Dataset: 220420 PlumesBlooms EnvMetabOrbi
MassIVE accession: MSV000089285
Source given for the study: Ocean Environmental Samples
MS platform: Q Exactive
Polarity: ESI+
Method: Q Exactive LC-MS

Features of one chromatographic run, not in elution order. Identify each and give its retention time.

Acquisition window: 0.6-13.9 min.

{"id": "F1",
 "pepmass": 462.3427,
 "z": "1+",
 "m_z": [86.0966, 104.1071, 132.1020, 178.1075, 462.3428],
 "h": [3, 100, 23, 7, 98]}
The ion is C24H48NO7+. Estimated probability 0.90. Eluted at 564 s.
Peak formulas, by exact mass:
  m/z 462.3428 precursor
  m/z 178.1075 C7H16NO4+
  m/z 132.1020 C6H14NO2+
  m/z 104.1071 C5H14NO+

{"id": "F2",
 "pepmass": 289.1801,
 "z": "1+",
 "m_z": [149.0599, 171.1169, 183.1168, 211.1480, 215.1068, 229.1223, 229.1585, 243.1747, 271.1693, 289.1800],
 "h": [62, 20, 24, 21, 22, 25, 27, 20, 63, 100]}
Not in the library, but it fragments like 3,8,12,16-tetramethyl-7,18-dioxatricyclo[13.3.0.06,8]octadeca-2,11,15-trien-17-one (CC1=CCCC2(C)OC2CCC(C)=CC2OC(=O)C(C)=C2CC1) offset by -28.0313 = -C2H4. Likely C18H24O3, observed as [M+H]+. Treat the relationship as a lead only. Eluted at 558 s.
Peak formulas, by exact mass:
  m/z 289.1800 precursor
  m/z 271.1693 C18H23O2+
  m/z 243.1747 C17H23O+
  m/z 229.1585 C16H21O+
  m/z 211.1480 C16H19+
  m/z 183.1168 C14H15+
  m/z 171.1169 C13H15+
  m/z 149.0599 C9H9O2+

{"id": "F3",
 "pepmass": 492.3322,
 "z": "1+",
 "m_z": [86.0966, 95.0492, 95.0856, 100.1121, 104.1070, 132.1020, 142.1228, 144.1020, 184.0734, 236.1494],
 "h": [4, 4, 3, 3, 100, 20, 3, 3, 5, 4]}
The ion is C28H46NO6+. Estimated probability 0.99. Eluted at 558 s.
Peak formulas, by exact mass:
  m/z 236.1494 C10H22NO5+
  m/z 132.1020 C6H14NO2+
  m/z 104.1070 C5H14NO+
  m/z 86.0966 C5H12N+

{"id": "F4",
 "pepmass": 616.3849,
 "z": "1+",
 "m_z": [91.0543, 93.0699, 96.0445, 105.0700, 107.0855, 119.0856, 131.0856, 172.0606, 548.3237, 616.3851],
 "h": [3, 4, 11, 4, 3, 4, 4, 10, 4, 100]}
Tentative composition C35H54NO8+. Estimated probability 0.86. Eluted at 523 s.
Peak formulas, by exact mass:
  m/z 616.3851 precursor
  m/z 548.3237 C30H46NO8+
  m/z 172.0606 C7H10NO4+
  m/z 131.0856 C10H11+
  m/z 119.0856 C9H11+
  m/z 107.0855 C8H11+
  m/z 105.0700 C8H9+
  m/z 96.0445 C5H6NO+
  m/z 93.0699 C7H9+
  m/z 91.0543 C7H7+

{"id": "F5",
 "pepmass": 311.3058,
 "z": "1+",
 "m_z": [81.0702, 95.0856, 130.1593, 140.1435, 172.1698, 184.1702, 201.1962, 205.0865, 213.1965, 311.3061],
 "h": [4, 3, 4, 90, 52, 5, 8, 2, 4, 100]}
C19H39N2O+; most likely C19H38N2O as [M+H]+. No structure assigned. Estimated probability 0.92. Eluted at 538 s.
Peak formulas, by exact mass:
  m/z 311.3061 precursor
  m/z 213.1965 C12H25N2O+
  m/z 201.1962 C11H25N2O+
  m/z 184.1702 C11H22NO+
  m/z 172.1698 C10H22NO+
  m/z 140.1435 C9H18N+
  m/z 81.0702 C6H9+

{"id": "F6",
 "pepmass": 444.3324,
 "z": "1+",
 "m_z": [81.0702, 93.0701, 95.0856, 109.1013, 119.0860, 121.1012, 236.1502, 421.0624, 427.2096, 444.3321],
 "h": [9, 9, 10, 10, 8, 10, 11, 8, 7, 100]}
Level 3: LDGTS 14:1 | C24H45NO6 | [M+H]+. Eluted at 549 s.
Peak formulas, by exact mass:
  m/z 444.3321 precursor
  m/z 236.1502 C10H22NO5+
  m/z 121.1012 C9H13+
  m/z 119.0860 C9H11+
  m/z 109.1013 C8H13+
  m/z 95.0856 C7H11+
  m/z 93.0701 C7H9+
  m/z 81.0702 C6H9+

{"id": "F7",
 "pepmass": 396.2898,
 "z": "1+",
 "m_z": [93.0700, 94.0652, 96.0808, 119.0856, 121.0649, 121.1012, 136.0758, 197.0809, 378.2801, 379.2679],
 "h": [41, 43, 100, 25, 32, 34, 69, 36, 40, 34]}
The ion is C26H38NO2+. Estimated probability 0.99. Eluted at 561 s.
Peak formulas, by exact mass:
  m/z 378.2801 C26H36NO+
  m/z 136.0758 C8H10NO+
  m/z 121.1012 C9H13+
  m/z 121.0649 C8H9O+
  m/z 119.0856 C9H11+
  m/z 96.0808 C6H10N+
  m/z 94.0652 C6H8N+
  m/z 93.0700 C7H9+

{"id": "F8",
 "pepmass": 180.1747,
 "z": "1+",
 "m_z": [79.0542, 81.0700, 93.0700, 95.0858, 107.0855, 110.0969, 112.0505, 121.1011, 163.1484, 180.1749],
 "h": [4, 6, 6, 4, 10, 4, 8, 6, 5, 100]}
The ion is C12H22N+. May be an in-source fragment. Estimated probability 1.00. Eluted at 538 s.
Peak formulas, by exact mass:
  m/z 180.1749 precursor
  m/z 163.1484 C12H19+
  m/z 121.1011 C9H13+
  m/z 110.0969 C7H12N+
  m/z 107.0855 C8H11+
  m/z 95.0858 C7H11+
  m/z 93.0700 C7H9+
  m/z 81.0700 C6H9+
  m/z 79.0542 C6H7+

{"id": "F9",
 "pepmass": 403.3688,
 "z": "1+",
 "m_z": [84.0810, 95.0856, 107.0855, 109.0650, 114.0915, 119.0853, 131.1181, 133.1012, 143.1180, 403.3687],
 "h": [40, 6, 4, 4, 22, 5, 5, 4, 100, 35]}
C26H47N2O+; most likely C26H46N2O as [M+H]+. No structure assigned. Likely class: Prenol lipids. Estimated probability 0.93. Eluted at 555 s.
Peak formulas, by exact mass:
  m/z 403.3687 precursor
  m/z 143.1180 C7H15N2O+
  m/z 133.1012 C10H13+
  m/z 131.1181 C6H15N2O+
  m/z 119.0853 C9H11+
  m/z 114.0915 C6H12NO+
  m/z 109.0650 C7H9O+
  m/z 107.0855 C8H11+
  m/z 95.0856 C7H11+
  m/z 84.0810 C5H10N+
Structure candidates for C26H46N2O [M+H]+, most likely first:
  0.10 CC(=O)NCCCCNCC=C(C)CCC=C(C)CCC=C(C)CCC=C(C)C (in silico)
  0.03 C=C1CCC2C(C)(C)CCCC2(C)C1CCC(C)=CCNCCCCNC(C)=O (in silico)
  0.87 not listed

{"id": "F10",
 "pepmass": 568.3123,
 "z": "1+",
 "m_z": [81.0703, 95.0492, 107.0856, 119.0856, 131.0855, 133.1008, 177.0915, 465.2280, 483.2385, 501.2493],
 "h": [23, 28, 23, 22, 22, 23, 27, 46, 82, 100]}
C29H46NO10+; most likely C29H42O10 as [M+NH4]+. No structure assigned. Estimated probability 0.93. Eluted at 518 s.
Peak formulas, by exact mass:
  m/z 501.2493 C28H37O8+
  m/z 483.2385 C28H35O7+
  m/z 465.2280 C28H33O6+
  m/z 177.0915 C11H13O2+
  m/z 133.1008 C10H13+
  m/z 131.0855 C10H11+
  m/z 119.0856 C9H11+
  m/z 107.0856 C8H11+
  m/z 95.0492 C6H7O+
  m/z 81.0703 C6H9+
